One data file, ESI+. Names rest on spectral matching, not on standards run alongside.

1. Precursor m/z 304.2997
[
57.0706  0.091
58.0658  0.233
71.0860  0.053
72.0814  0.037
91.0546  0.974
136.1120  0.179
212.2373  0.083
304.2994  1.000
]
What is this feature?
Likely formula C21H38N ([M]+, ion C21H38N+). Likely class: Benzene and substituted derivatives. Observed at 362 s.
Possible structures for C21H38N [M]+ (probability): Benzododecinium, CCCCCCCCCCCC[N+](C)(C)Cc1ccccc1 30% | benzyl-dodecan-2-yl-dimethylazanium, CCCCCCCCCCC(C)[N+](C)(C)Cc1ccccc1 5% | not listed 65%
Peak assignments: m/z 304.2994 C21H38N+ precursor | m/z 212.2373 C14H30N+ | m/z 136.1120 C9H14N+ | m/z 91.0546 C7H7+ | m/z 71.0860 C5H11+ | m/z 58.0658 C3H8N+ | m/z 57.0706 C4H9+

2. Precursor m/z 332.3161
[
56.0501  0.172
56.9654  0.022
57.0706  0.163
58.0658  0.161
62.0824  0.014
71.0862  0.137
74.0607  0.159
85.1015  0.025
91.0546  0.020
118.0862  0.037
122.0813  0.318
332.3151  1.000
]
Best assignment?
The ion is C19H42NO3+. Likely class: Organonitrogen compounds. Observed at 367 s.
Possible structures for C19H42NO3 [M]+ (probability): CCCCCCCCCCCCCCC[N+](O)(CCO)CCO (in silico) 15% | not listed 85%
Peak assignments: m/z 332.3151 C19H42NO3+ precursor | m/z 122.0813 C4H12NO3+ | m/z 118.0862 C5H12NO2+ | m/z 91.0546 C7H7+ | m/z 85.1015 C6H13+ | m/z 74.0607 C3H8NO+ | m/z 71.0862 C5H11+ | m/z 58.0658 C3H8N+ | m/z 57.0706 C4H9+ | m/z 56.0501 C3H6N+

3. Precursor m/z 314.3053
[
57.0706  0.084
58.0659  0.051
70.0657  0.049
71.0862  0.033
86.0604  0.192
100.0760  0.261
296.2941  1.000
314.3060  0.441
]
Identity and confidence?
Likely formula C19H39NO2 ([M+H]+, ion C19H40NO2+). Observed at 377 s.
Peak assignments: m/z 314.3060 C19H40NO2+ precursor | m/z 296.2941 C19H38NO+ | m/z 100.0760 C5H10NO+ | m/z 86.0604 C4H8NO+ | m/z 70.0657 C4H8N+ | m/z 58.0659 C3H8N+ | m/z 57.0706 C4H9+

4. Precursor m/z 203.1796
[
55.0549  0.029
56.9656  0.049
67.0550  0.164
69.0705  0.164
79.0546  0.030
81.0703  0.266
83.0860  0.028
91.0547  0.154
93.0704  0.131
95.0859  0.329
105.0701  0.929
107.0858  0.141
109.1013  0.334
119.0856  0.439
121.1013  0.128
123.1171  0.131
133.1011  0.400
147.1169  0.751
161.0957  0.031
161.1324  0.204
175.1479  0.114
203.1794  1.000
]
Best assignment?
The ion is C15H23+. Observed at 383 s.
Peak assignments: m/z 203.1794 C15H23+ precursor | m/z 175.1479 C13H19+ | m/z 161.1324 C12H17+ | m/z 147.1169 C11H15+ | m/z 133.1011 C10H13+ | m/z 123.1171 C9H15+ | m/z 121.1013 C9H13+ | m/z 119.0856 C9H11+ | m/z 109.1013 C8H13+ | m/z 107.0858 C8H11+ | m/z 105.0701 C8H9+ | m/z 95.0859 C7H11+ | m/z 93.0704 C7H9+ | m/z 91.0547 C7H7+ | m/z 81.0703 C6H9+ | m/z 69.0705 C5H9+ | m/z 67.0550 C5H7+

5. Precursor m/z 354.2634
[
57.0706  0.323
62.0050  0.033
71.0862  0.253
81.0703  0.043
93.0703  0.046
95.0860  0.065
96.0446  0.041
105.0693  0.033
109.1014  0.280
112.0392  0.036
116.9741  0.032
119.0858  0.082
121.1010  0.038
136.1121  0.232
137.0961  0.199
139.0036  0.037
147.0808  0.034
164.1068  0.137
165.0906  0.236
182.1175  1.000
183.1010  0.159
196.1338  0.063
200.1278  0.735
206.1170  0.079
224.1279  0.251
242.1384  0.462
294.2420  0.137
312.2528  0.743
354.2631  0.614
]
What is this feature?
The ion is C20H36NO4+. Observed at 387 s.
Peak assignments: m/z 354.2631 C20H36NO4+ precursor | m/z 312.2528 C18H34NO3+ | m/z 294.2420 C18H32NO2+ | m/z 242.1384 C12H20NO4+ | m/z 224.1279 C12H18NO3+ | m/z 200.1278 C10H18NO3+ | m/z 196.1338 C11H18NO2+ | m/z 183.1010 C10H15O3+ | m/z 182.1175 C10H16NO2+ | m/z 165.0906 C10H13O2+ | m/z 164.1068 C10H14NO+ | m/z 137.0961 C9H13O+ | m/z 136.1121 C9H14N+ | m/z 119.0858 C9H11+ | m/z 109.1014 C8H13+ | m/z 96.0446 C5H6NO+ | m/z 95.0860 C7H11+ | m/z 93.0703 C7H9+ | m/z 81.0703 C6H9+ | m/z 71.0862 C5H11+ | m/z 57.0706 C4H9+

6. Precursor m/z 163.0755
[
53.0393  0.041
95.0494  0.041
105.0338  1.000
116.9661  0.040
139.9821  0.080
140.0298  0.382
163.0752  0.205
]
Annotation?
The ion is C10H11O2+. Observed at 387 s.
Possible structures (probability): 3-hydroxypropyl benzoate, O=C(OCCCO)c1ccccc1 as [M+H-H2O]+ 5% | Benzoylacetone, CC(=O)CC(=O)c1ccccc1 as [M+H]+ 5% | Allyl benzoate, C=CCOC(=O)c1ccccc1 as [M+H]+ 4% | not listed 86%
Peak assignments: m/z 163.0752 C10H11O2+ precursor | m/z 105.0338 C7H5O+ | m/z 95.0494 C6H7O+ | m/z 53.0393 C4H5+

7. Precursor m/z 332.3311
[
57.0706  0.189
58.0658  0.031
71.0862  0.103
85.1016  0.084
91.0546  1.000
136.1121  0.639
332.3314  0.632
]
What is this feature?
The ion is C23H42N+. Likely class: Benzene and substituted derivatives. Observed at 390 s.
Peak assignments: m/z 332.3314 C23H42N+ precursor | m/z 136.1121 C9H14N+ | m/z 91.0546 C7H7+ | m/z 85.1016 C6H13+ | m/z 71.0862 C5H11+ | m/z 57.0706 C4H9+

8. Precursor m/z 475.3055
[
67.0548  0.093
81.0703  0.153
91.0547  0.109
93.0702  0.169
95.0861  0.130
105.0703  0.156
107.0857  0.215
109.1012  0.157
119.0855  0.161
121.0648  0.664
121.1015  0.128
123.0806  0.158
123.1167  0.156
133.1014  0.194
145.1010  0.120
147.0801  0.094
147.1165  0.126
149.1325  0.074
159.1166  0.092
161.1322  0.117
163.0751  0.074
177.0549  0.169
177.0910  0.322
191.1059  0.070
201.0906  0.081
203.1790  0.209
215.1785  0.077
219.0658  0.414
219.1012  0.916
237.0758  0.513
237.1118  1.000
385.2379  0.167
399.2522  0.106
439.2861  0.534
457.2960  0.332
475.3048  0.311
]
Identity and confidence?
The ion is C28H43O6+. Observed at 402 s.
Peak assignments: m/z 475.3048 C28H43O6+ precursor | m/z 457.2960 C28H41O5+ | m/z 439.2861 C28H39O4+ | m/z 399.2522 C25H35O4+ | m/z 385.2379 C24H33O4+ | m/z 237.1118 C13H17O4+ | m/z 237.0758 C12H13O5+ | m/z 219.1012 C13H15O3+ | m/z 219.0658 C12H11O4+ | m/z 203.1790 C15H23+ | m/z 201.0906 C13H13O2+ | m/z 177.0910 C11H13O2+ | m/z 177.0549 C10H9O3+ | m/z 163.0751 C10H11O2+ | m/z 161.1322 C12H17+ | m/z 159.1166 C12H15+ | m/z 149.1325 C11H17+ | m/z 147.1165 C11H15+ | m/z 147.0801 C10H11O+ | m/z 145.1010 C11H13+ | m/z 133.1014 C10H13+ | m/z 123.1167 C9H15+ | m/z 123.0806 C8H11O+ | m/z 121.1015 C9H13+ | m/z 121.0648 C8H9O+ | m/z 119.0855 C9H11+ | m/z 109.1012 C8H13+ | m/z 107.0857 C8H11+ | m/z 105.0703 C8H9+ | m/z 95.0861 C7H11+ | m/z 93.0702 C7H9+ | m/z 91.0547 C7H7+ | m/z 81.0703 C6H9+ | m/z 67.0548 C5H7+

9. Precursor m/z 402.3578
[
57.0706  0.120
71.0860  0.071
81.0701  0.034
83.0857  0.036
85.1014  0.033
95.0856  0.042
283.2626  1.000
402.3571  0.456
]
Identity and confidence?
The ion is C23H48NO4+. Observed at 407 s.
Peak assignments: m/z 402.3571 C23H48NO4+ precursor | m/z 283.2626 C18H35O2+ | m/z 95.0856 C7H11+ | m/z 71.0860 C5H11+ | m/z 57.0706 C4H9+

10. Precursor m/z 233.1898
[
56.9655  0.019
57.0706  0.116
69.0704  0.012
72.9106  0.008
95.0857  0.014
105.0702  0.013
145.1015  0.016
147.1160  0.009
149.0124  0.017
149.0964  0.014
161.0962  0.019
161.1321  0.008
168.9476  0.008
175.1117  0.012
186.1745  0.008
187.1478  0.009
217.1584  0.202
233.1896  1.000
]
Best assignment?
The ion is C16H25O+. Observed at 420 s.
Peak assignments: m/z 233.1896 C16H25O+ precursor | m/z 217.1584 C15H21O+ | m/z 187.1478 C14H19+ | m/z 175.1117 C12H15O+ | m/z 161.0962 C11H13O+ | m/z 149.0964 C10H13O+ | m/z 145.1015 C11H13+ | m/z 105.0702 C8H9+ | m/z 95.0857 C7H11+ | m/z 69.0704 C5H9+ | m/z 57.0706 C4H9+

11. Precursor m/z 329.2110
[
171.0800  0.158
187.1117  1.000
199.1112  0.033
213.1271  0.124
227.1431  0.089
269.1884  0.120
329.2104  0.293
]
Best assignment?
The ion is C21H29O3+. Likely class: Prenol lipids. Observed at 427 s.
Peak assignments: m/z 329.2104 C21H29O3+ precursor | m/z 227.1431 C16H19O+ | m/z 213.1271 C15H17O+ | m/z 187.1117 C13H15O+ | m/z 171.0800 C12H11O+

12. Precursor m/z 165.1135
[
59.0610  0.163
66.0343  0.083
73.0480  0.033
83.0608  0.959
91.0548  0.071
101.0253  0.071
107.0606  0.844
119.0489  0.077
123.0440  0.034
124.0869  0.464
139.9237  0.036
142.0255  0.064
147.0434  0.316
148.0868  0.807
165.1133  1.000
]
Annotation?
The ion is C8H13N4+. Observed at 444 s.
Peak assignments: m/z 165.1133 C8H13N4+ precursor | m/z 148.0868 C8H10N3+ | m/z 124.0869 C6H10N3+ | m/z 107.0606 C6H7N2+ | m/z 83.0608 C4H7N2+ | m/z 66.0343 C4H4N+ | m/z 59.0610 C2H7N2+

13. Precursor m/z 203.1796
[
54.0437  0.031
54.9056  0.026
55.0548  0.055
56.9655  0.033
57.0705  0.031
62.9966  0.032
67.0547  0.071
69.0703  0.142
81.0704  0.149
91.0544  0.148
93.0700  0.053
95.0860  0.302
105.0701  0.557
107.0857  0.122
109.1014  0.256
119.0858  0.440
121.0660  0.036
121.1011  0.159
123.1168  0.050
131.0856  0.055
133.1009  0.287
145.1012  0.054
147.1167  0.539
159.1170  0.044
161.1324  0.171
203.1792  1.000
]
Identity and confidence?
The ion is C15H23+. Observed at 445 s.
Peak assignments: m/z 203.1792 C15H23+ precursor | m/z 161.1324 C12H17+ | m/z 159.1170 C12H15+ | m/z 147.1167 C11H15+ | m/z 145.1012 C11H13+ | m/z 133.1009 C10H13+ | m/z 131.0856 C10H11+ | m/z 123.1168 C9H15+ | m/z 121.1011 C9H13+ | m/z 119.0858 C9H11+ | m/z 109.1014 C8H13+ | m/z 107.0857 C8H11+ | m/z 105.0701 C8H9+ | m/z 95.0860 C7H11+ | m/z 93.0700 C7H9+ | m/z 91.0544 C7H7+ | m/z 81.0704 C6H9+ | m/z 69.0703 C5H9+ | m/z 67.0547 C5H7+ | m/z 57.0705 C4H9+ | m/z 55.0548 C4H7+

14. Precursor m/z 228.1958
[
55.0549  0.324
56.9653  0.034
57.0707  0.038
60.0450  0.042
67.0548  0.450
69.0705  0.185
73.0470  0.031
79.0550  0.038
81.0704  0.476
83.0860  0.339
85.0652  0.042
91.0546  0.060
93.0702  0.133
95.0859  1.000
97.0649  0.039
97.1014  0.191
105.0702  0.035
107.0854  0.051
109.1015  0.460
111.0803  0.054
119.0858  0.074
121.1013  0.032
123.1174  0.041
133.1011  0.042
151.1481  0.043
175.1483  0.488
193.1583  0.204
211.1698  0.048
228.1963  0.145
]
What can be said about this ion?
The ion is C13H26NO2+. Observed at 446 s.
Peak assignments: m/z 228.1963 C13H26NO2+ precursor | m/z 211.1698 C13H23O2+ | m/z 193.1583 C13H21O+ | m/z 175.1483 C13H19+ | m/z 151.1481 C11H19+ | m/z 133.1011 C10H13+ | m/z 123.1174 C9H15+ | m/z 119.0858 C9H11+ | m/z 111.0803 C7H11O+ | m/z 109.1015 C8H13+ | m/z 107.0854 C8H11+ | m/z 97.1014 C7H13+ | m/z 95.0859 C7H11+ | m/z 93.0702 C7H9+ | m/z 91.0546 C7H7+ | m/z 85.0652 C5H9O+ | m/z 83.0860 C6H11+ | m/z 81.0704 C6H9+ | m/z 69.0705 C5H9+ | m/z 67.0548 C5H7+ | m/z 60.0450 C2H6NO+ | m/z 55.0549 C4H7+

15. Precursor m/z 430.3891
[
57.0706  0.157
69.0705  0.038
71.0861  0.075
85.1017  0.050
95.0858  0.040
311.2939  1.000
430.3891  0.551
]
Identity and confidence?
The ion is C25H52NO4+. Likely class: Fatty Acyls. Observed at 447 s.
Peak assignments: m/z 430.3891 C25H52NO4+ precursor | m/z 311.2939 C20H39O2+ | m/z 95.0858 C7H11+ | m/z 85.1017 C6H13+ | m/z 71.0861 C5H11+ | m/z 57.0706 C4H9+

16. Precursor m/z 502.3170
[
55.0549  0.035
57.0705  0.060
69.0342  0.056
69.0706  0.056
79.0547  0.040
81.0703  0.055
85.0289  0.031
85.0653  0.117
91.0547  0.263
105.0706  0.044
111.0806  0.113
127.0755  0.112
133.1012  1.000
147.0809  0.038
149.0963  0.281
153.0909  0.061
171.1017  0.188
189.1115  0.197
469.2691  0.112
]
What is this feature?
[M+NH4]+ of C29H40O6; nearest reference CCCc1ccc(C2OC(C(O)CO)C3OC(c4ccc(CCC)cc4)OC(CCC)C3O2)cc1, or a close isomer. Belongs to Benzenoids / Benzene and substituted derivatives. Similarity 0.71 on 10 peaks. Observed at 447 s.
Peak assignments: m/z 189.1115 C9H17O4+ | m/z 171.1017 C9H15O3+ | m/z 153.0909 C9H13O2+ | m/z 149.0963 C10H13O+ | m/z 147.0809 C10H11O+ | m/z 133.1012 C10H13+ | m/z 105.0706 C8H9+ | m/z 91.0547 C7H7+ | m/z 85.0653 C5H9O+ | m/z 79.0547 C6H7+

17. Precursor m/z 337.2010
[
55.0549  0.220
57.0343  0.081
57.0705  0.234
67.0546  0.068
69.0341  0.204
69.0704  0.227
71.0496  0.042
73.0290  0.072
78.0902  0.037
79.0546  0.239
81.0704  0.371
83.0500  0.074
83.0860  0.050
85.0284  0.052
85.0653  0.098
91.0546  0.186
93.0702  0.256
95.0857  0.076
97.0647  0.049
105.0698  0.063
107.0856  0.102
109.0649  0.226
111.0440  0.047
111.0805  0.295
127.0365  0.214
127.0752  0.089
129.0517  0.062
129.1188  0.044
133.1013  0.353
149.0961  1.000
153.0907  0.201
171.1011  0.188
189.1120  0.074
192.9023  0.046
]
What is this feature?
Likely formula C19H28O5 ([M+H]+, ion C19H29O5+). Observed at 451 s.
Peak assignments: m/z 189.1120 C9H17O4+ | m/z 171.1011 C9H15O3+ | m/z 153.0907 C9H13O2+ | m/z 149.0961 C10H13O+ | m/z 133.1013 C10H13+ | m/z 127.0752 C7H11O2+ | m/z 111.0805 C7H11O+ | m/z 111.0440 C6H7O2+ | m/z 109.0649 C7H9O+ | m/z 107.0856 C8H11+ | m/z 105.0698 C8H9+ | m/z 97.0647 C6H9O+ | m/z 95.0857 C7H11+ | m/z 93.0702 C7H9+ | m/z 91.0546 C7H7+ | m/z 85.0653 C5H9O+ | m/z 85.0284 C4H5O2+ | m/z 83.0860 C6H11+ | m/z 83.0500 C5H7O+ | m/z 81.0704 C6H9+ | m/z 79.0546 C6H7+ | m/z 73.0290 C3H5O2+ | m/z 71.0496 C4H7O+ | m/z 69.0704 C5H9+ | m/z 69.0341 C4H5O+ | m/z 67.0546 C5H7+ | m/z 57.0705 C4H9+ | m/z 57.0343 C3H5O+ | m/z 55.0549 C4H7+

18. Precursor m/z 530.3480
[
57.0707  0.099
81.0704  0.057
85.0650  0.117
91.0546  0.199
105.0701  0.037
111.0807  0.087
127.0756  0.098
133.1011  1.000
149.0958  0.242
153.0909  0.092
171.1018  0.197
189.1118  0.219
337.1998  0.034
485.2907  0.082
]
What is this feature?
Likely formula C31H44O6 ([M+NH4]+, ion C31H48NO6+). Likely class: Benzene and substituted derivatives. Observed at 452 s.
Peak assignments: m/z 485.2907 C29H41O6+ | m/z 189.1118 C9H17O4+ | m/z 171.1018 C9H15O3+ | m/z 153.0909 C9H13O2+ | m/z 149.0958 C10H13O+ | m/z 133.1011 C10H13+ | m/z 127.0756 C7H11O2+ | m/z 111.0807 C7H11O+ | m/z 91.0546 C7H7+ | m/z 85.0650 C5H9O+ | m/z 81.0704 C6H9+ | m/z 57.0707 C4H9+

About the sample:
MS platform: Q Exactive Plus
Sample metadata: setting: city: Ladera Ranch; method: C18 reverse phase, positive mode, Q Exactive Plus; extract: methanol/dichloromethane/ethyl acetate/acetonitrile 1:1:1:1; material: backyard soil; state: CA
Project: Universtiy of Oklahoma USA soils 2019
